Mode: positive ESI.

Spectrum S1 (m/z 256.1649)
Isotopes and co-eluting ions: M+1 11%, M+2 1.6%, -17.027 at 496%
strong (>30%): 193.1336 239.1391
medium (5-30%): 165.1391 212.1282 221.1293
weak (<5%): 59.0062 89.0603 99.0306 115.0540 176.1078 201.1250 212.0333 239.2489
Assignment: Assigned ions: 239.1391 C12H19N2O3+, 193.1336 C11H17N2O+. Likely formula C12H18N2O3 ([M+NH4]+, ion C12H22N3O3+). Eluted at 1537 s. CE 35.

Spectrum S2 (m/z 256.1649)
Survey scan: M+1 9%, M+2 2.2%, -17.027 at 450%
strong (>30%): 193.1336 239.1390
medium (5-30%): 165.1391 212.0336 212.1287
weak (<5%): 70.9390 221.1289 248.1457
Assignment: Likely formula C12H18N2O3 ([M+NH4]+, ion C12H22N3O3+). Eluted at 1612 s. CE 35.

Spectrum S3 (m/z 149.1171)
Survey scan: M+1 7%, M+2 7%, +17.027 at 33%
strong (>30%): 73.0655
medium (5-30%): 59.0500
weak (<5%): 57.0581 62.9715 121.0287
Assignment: Fragments: 73.0655 C4H9O+, 59.0500 C3H7O+. Likely formula C7H16O3 ([M+H]+, ion C7H17O3+). Likely class: Organooxygen compounds. Eluted at 1551 s. CE 35.
Candidates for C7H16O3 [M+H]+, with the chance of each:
- 1-(1-methoxypropan-2-yloxy)propan-2-ol, COCC(C)OCC(C)O, p=0.21
- 2-(2-methoxypropoxy)propan-1-ol, COC(C)COC(C)CO, p=0.03
- none of these, p=0.76

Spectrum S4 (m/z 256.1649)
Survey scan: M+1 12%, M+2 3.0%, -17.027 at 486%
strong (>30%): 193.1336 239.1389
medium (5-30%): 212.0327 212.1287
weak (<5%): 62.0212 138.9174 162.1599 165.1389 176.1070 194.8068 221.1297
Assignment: Likely formula C12H18N2O3 ([M+NH4]+, ion C12H22N3O3+). Eluted at 1586 s. CE 35.

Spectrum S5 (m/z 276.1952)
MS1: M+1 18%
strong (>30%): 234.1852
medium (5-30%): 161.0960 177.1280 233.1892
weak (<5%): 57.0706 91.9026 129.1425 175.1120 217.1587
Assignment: Ion formula C17H26NO2+; adduct and structure open. Eluted at 1537 s. CE 35.
Candidates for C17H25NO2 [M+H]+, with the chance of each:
- CC(C)(C)c1cc(C2CC(=O)N2)cc(C(C)(C)C)c1O (in silico), p=0.10
- 3-(3,5-ditert-butyl-2-hydroxyphenyl)prop-2-enamide, CC(C)(C)c1cc(C=CC(N)=O)c(O)c(C(C)(C)C)c1, p=0.03
- none of these, p=0.87

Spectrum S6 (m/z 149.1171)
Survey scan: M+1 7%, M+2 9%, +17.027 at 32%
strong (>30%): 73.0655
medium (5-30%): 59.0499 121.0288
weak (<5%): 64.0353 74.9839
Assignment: Fragment formulas: 73.0655 C4H9O+, 59.0499 C3H7O+. Likely formula C7H16O3 ([M+H]+, ion C7H17O3+). Likely class: Organooxygen compounds. Eluted at 1526 s. CE 35.
Candidates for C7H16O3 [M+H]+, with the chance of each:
- 1-(1-methoxypropan-2-yloxy)propan-2-ol, COCC(C)OCC(C)O, p=0.21
- 2-(2-methoxypropoxy)propan-1-ol, COC(C)COC(C)CO, p=0.03
- none of these, p=0.76

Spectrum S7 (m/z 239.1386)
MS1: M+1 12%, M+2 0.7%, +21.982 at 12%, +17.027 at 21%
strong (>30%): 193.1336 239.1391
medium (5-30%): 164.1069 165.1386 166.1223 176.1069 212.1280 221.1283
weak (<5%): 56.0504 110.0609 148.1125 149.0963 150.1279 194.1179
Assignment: Fragments: 221.1283 C12H17N2O2+, 212.1280 C11H18NO3+, 193.1336 C11H17N2O+, 176.1069 C11H14NO+, 166.1223 C10H16NO+, 165.1386 C10H17N2+. Ion formula C12H19N2O3+; adduct and structure open. Likely class: Carboxylic acids and derivatives. Eluted at 1569 s. CE 35.
Candidates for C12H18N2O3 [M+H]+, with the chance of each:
- O=C(O)C1C2CNCC(C2)C2CCCC(=O)N21, p=0.04
- 2-amino-6-(2-formyl-5-methylpyrrol-1-yl)hexanoic acid, Cc1ccc(C=O)n1CCCCC(N)C(=O)O (in silico), p=0.04
- O=C(O)C1CC2(CN1)CC1(CCCC1)NC2=O, p=0.03
- none of these, p=0.89

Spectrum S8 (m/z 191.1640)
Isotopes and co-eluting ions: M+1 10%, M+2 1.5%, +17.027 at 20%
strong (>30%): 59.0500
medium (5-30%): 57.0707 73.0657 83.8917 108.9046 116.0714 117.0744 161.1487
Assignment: Peaks explained: 73.0657 C4H9O+, 59.0500 C3H7O+, 57.0707 C4H9+. Likely formula C10H22O3 ([M+H]+, ion C10H23O3+). Likely class: Organooxygen compounds. Eluted at 1529 s. CE 35.
Candidates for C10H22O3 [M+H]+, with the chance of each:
- 1-(1-butoxypropan-2-yloxy)propan-2-ol, CCCCOCC(C)OCC(C)O, p=0.19
- 2-(2-butoxypropoxy)propan-1-ol, CCCCOC(C)COC(C)CO, p=0.03
- none of these, p=0.78

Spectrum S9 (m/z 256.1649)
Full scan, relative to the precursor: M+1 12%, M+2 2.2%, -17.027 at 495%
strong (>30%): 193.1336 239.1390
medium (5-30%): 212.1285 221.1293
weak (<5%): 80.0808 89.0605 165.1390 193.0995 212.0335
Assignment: Fragment formulas: 239.1390 C12H19N2O3+, 221.1293 C12H17N2O2+, 212.1285 C11H18NO3+, 193.1336 C11H17N2O+. Likely formula C12H18N2O3 ([M+NH4]+, ion C12H22N3O3+). Eluted at 1562 s. CE 35.

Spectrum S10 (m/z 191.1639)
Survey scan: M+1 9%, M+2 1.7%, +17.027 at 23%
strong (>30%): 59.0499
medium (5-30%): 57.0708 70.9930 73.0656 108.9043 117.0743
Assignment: Main product ions: 73.0656 C4H9O+, 59.0499 C3H7O+, 57.0708 C4H9+. Likely formula C10H22O3 ([M+H]+, ion C10H23O3+). Likely class: Organooxygen compounds. Eluted at 1551 s. CE 35.
Candidates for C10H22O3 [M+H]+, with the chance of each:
- 1-(1-butoxypropan-2-yloxy)propan-2-ol, CCCCOCC(C)OCC(C)O, p=0.19
- 2-(2-butoxypropoxy)propan-1-ol, CCCCOC(C)COC(C)CO, p=0.03
- none of these, p=0.78

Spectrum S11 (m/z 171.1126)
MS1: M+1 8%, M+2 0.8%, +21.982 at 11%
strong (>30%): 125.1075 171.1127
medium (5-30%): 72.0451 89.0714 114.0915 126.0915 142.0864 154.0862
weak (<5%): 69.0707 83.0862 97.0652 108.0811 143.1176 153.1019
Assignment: Ion formula C8H15N2O2+; adduct and structure open. Eluted at 1583 s. CE 35.
Candidates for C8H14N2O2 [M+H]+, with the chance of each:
- 1,5-diazecane-2,6-dione, O=C1CCCCNC(=O)CCN1, p=0.10
- none of these, p=0.90

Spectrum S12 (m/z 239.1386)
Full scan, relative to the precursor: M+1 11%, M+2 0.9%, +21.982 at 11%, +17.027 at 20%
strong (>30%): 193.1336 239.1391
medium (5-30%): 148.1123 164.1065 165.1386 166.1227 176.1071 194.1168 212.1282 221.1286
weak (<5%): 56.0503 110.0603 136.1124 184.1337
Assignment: Ion formula C12H19N2O3+; adduct and structure open. Likely class: Carboxylic acids and derivatives. Eluted at 1522 s. CE 35.
Candidates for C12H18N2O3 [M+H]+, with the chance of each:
- O=C(O)C1C2CNCC(C2)C2CCCC(=O)N21, p=0.04
- 2-amino-6-(2-formyl-5-methylpyrrol-1-yl)hexanoic acid, Cc1ccc(C=O)n1CCCCC(N)C(=O)O (in silico), p=0.04
- O=C(O)C1CC2(CN1)CC1(CCCC1)NC2=O, p=0.03
- none of these, p=0.89

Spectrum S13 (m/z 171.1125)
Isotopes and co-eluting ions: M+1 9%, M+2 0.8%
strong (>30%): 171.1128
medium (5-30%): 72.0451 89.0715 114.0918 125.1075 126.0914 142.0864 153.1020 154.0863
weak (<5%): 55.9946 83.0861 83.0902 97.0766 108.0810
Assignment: Ion formula C8H15N2O2+; adduct and structure open. Eluted at 1511 s. CE 35.
Candidates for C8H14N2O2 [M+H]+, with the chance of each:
- 1,5-diazecane-2,6-dione, O=C1CCCCNC(=O)CCN1, p=0.10
- none of these, p=0.90

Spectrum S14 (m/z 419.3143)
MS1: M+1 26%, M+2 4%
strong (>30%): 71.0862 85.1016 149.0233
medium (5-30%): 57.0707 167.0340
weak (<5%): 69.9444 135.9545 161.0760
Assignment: Formula only (level 4): ion C26H43O4+; adduct uncertain. Eluted at 1555 s. CE 35.

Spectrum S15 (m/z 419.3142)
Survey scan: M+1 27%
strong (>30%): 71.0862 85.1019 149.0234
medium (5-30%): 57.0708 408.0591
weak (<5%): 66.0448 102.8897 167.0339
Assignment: Fragments: 149.0234 C8H5O3+, 85.1019 C6H13+, 71.0862 C5H11+. Formula only (level 4): ion C26H43O4+; adduct uncertain. Eluted at 1508 s. CE 35.

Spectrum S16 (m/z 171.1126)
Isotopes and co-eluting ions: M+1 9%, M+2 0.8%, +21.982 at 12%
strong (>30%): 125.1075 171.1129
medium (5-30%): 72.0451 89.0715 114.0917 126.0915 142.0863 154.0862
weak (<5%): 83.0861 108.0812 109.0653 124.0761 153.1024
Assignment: Ion formula C8H15N2O2+; adduct and structure open. Eluted at 1608 s. CE 35.
Candidates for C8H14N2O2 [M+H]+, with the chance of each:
- 1,5-diazecane-2,6-dione, O=C1CCCCNC(=O)CCN1, p=0.10
- none of these, p=0.90

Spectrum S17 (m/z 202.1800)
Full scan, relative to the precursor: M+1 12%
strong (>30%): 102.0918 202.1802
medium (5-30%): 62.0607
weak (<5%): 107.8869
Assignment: Assigned ions: 102.0918 C5H12NO+, 62.0607 C2H8NO+. Ion formula C11H24NO2+; adduct and structure open. Eluted at 1583 s. CE 35.
Candidates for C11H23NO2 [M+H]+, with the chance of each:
- 4-Hydroxy-1-(2-hydroxyethyl)-2,2,6,6-tetramethylpiperidine, CC1(C)CC(O)CC(C)(C)N1CCO, p=0.24
- none of these, p=0.76

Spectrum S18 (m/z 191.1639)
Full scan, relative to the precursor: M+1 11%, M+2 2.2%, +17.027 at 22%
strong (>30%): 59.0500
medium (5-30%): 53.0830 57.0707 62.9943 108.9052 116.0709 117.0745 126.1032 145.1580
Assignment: Likely formula C10H22O3 ([M+H]+, ion C10H23O3+). Likely class: Organooxygen compounds. Eluted at 1576 s. CE 35.
Candidates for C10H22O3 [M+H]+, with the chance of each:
- 1-(1-butoxypropan-2-yloxy)propan-2-ol, CCCCOCC(C)OCC(C)O, p=0.19
- 2-(2-butoxypropoxy)propan-1-ol, CCCCOC(C)COC(C)CO, p=0.03
- none of these, p=0.78

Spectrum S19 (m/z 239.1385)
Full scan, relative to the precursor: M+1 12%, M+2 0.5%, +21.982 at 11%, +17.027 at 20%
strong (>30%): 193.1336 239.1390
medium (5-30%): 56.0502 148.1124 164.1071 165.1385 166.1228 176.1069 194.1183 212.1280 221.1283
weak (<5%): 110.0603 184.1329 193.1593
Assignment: Ion formula C12H19N2O3+; adduct and structure open. Likely class: Carboxylic acids and derivatives. Eluted at 1594 s. CE 35.
Candidates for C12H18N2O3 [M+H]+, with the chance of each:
- O=C(O)C1C2CNCC(C2)C2CCCC(=O)N21, p=0.04
- 2-amino-6-(2-formyl-5-methylpyrrol-1-yl)hexanoic acid, Cc1ccc(C=O)n1CCCCC(N)C(=O)O (in silico), p=0.04
- O=C(O)C1CC2(CN1)CC1(CCCC1)NC2=O, p=0.03
- none of these, p=0.89

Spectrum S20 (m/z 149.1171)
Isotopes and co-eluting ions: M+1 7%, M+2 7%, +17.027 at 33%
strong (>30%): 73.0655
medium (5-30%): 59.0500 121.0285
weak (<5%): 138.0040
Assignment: Main product ions: 73.0655 C4H9O+, 59.0500 C3H7O+. Likely formula C7H16O3 ([M+H]+, ion C7H17O3+). Likely class: Organooxygen compounds. Eluted at 1601 s. CE 35.
Candidates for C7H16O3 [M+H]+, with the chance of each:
- 1-(1-methoxypropan-2-yloxy)propan-2-ol, COCC(C)OCC(C)O, p=0.21
- 2-(2-methoxypropoxy)propan-1-ol, COC(C)COC(C)CO, p=0.03
- none of these, p=0.76

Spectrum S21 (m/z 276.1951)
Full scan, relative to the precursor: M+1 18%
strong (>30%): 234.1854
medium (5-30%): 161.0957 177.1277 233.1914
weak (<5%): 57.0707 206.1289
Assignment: Fragment formulas: 234.1854 C15H24NO+, 233.1914 C16H25O+, 161.0957 C11H13O+. Ion formula C17H26NO2+; adduct and structure open. Eluted at 1562 s. CE 35.

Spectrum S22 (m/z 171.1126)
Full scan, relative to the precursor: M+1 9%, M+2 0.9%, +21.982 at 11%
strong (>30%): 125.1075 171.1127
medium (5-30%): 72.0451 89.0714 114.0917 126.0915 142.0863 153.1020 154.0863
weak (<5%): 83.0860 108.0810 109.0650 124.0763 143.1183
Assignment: Assigned ions: 126.0915 C7H12NO+, 125.1075 C7H13N2+, 89.0714 C3H9N2O+. Ion formula C8H15N2O2+; adduct and structure open. Eluted at 1558 s. CE 35.
Candidates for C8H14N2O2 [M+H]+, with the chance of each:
- 1,5-diazecane-2,6-dione, O=C1CCCCNC(=O)CCN1, p=0.10
- none of these, p=0.90

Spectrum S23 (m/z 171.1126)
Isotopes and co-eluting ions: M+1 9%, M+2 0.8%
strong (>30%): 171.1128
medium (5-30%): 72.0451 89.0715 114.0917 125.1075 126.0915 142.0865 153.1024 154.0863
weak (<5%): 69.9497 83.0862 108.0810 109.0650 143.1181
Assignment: Ion formula C8H15N2O2+; adduct and structure open. Eluted at 1537 s. CE 35.
Candidates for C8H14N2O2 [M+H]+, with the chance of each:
- 1,5-diazecane-2,6-dione, O=C1CCCCNC(=O)CCN1, p=0.10
- none of these, p=0.90

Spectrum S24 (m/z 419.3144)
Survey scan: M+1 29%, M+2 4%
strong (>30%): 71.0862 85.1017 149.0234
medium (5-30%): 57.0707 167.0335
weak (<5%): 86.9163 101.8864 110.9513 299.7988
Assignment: The ion is best explained as C26H43O4+. Eluted at 1604 s. CE 35.

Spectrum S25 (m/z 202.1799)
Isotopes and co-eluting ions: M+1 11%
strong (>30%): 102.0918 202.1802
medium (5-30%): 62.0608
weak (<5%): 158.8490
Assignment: Assigned ions: 102.0918 C5H12NO+, 62.0608 C2H8NO+. Ion formula C11H24NO2+; adduct and structure open. Eluted at 1529 s. CE 35.
Candidates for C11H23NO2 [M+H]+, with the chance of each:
- 4-Hydroxy-1-(2-hydroxyethyl)-2,2,6,6-tetramethylpiperidine, CC1(C)CC(O)CC(C)(C)N1CCO, p=0.40
- none of these, p=0.60

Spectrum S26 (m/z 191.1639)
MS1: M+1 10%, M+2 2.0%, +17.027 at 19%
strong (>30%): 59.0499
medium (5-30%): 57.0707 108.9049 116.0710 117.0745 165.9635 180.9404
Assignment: Likely formula C10H22O3 ([M+H]+, ion C10H23O3+). Likely class: Organooxygen compounds. Eluted at 1604 s. CE 35.
Candidates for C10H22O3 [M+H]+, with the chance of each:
- 1-(1-butoxypropan-2-yloxy)propan-2-ol, CCCCOCC(C)OCC(C)O, p=0.19
- 2-(2-butoxypropoxy)propan-1-ol, CCCCOC(C)COC(C)CO, p=0.03
- none of these, p=0.78

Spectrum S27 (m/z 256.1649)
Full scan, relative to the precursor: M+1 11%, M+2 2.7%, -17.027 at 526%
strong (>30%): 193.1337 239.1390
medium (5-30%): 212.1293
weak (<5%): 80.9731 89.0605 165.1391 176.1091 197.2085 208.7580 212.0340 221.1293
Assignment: Likely formula C12H18N2O3 ([M+NH4]+, ion C12H22N3O3+). Eluted at 1512 s. CE 35.

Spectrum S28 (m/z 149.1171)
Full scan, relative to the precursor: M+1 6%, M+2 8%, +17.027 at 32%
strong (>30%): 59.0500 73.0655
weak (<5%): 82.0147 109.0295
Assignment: Ion formula C7H17O3+; adduct and structure open. Likely class: Organooxygen compounds. Eluted at 1576 s. CE 35.

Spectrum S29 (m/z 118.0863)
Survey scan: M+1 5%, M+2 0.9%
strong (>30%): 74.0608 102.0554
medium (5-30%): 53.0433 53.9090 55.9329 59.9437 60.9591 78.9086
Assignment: Ion formula C5H12NO2+; adduct and structure open. Eluted at 1594 s. CE 35.

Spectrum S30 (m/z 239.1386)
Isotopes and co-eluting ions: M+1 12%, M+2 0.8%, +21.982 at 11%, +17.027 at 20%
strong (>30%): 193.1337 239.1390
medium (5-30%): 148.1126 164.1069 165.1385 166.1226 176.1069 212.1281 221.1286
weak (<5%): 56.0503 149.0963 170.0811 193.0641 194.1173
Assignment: Ion formula C12H19N2O3+; adduct and structure open. Likely class: Carboxylic acids and derivatives. Eluted at 1544 s. CE 35.
Candidates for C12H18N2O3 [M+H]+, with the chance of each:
- O=C(O)C1C2CNCC(C2)C2CCCC(=O)N21, p=0.04
- 2-amino-6-(2-formyl-5-methylpyrrol-1-yl)hexanoic acid, Cc1ccc(C=O)n1CCCCC(N)C(=O)O (in silico), p=0.04
- O=C(O)C1CC2(CN1)CC1(CCCC1)NC2=O, p=0.03
- none of these, p=0.89

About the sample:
Organism or sample type: Mus musculus
Acquired on: Thermo Q Exactive Orbitrap
Study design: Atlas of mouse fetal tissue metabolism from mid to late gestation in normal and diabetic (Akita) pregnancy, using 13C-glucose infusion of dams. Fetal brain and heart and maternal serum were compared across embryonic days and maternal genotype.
Sample metadata: genotype: wild type dam; treatment: 13C-glucose infusion of dam for 3 hours; material: fetal brain; time: embryonic day 15; health: normal pregnancy (euglycemic)
Data set: Atlas of fetal metabolism during mid-to-late gestation and diabetic pregnancy!
Accession: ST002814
